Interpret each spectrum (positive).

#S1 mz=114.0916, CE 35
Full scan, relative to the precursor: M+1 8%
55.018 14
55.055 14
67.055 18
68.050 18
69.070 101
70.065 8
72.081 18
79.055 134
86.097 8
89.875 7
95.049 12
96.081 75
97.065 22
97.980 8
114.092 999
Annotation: Composition C6H12NO+; not identified further. Confidence 1.00. Eluted at 301 s.
Assigned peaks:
- 55.018 = C3H3O+ (C3H9N lost)
- 55.055 = C4H7+ (C2H5NO lost)
- 67.055 = C5H7+ (CH5NO lost)
- 68.050 = C4H6N+ (C2H6O lost)
- 69.070 = C5H9+ (CH3NO lost)
- 70.065 = C4H8N+ (C2H4O lost)
- 72.081 = C4H10N+ (C2H2O lost)
- 79.055 = C6H7+ (H2O + NH3 lost)
- 86.097 = C5H12N+ (CO lost)
- 96.081 = C6H10N+ (H2O lost)
- 97.065 = C6H9O+ (NH3 lost)
- 114.092 = C6H12NO+ (precursor)

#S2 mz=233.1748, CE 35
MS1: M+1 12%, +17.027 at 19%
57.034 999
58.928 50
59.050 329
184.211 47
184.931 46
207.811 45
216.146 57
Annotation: Composition C12H25O4+; not identified further. Confidence 0.98. Eluted at 302 s.
Assigned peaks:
- 57.034 = C3H5O+ (C9H20O3 lost)
- 59.050 = C3H7O+ (C9H18O3 lost)

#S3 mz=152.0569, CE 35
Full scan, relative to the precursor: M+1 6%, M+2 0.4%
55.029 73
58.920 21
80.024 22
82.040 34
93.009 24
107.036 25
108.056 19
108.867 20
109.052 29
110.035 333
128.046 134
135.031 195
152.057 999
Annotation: Composition C5H6N5O+; not identified further. Class: Imidazopyrimidines. Confidence 1.00. Eluted at 301 s.
Assigned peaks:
- 55.029 = C2H3N2+ (C3H3N3O lost)
- 80.024 = C3H2N3+ (C2H4N2O lost)
- 82.040 = C3H4N3+ (C2H2N2O lost)
- 93.009 = C4HN2O+ (CH5N3 lost)
- 107.036 = C4H3N4+ (CH3NO lost)
- 109.052 = C4H5N4+ (HNCO lost)
- 110.035 = C4H4N3O+ (CH2N2 lost)
- 135.031 = C5H3N4O+ (NH3 lost)
- 152.057 = C5H6N5O+ (precursor)

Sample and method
Sample origin: Vibrio cholerae
Instrument: Thermo Fusion Orbitrap
Method: hilic pos
Material: bacterial cells
Strain: N16961 background
This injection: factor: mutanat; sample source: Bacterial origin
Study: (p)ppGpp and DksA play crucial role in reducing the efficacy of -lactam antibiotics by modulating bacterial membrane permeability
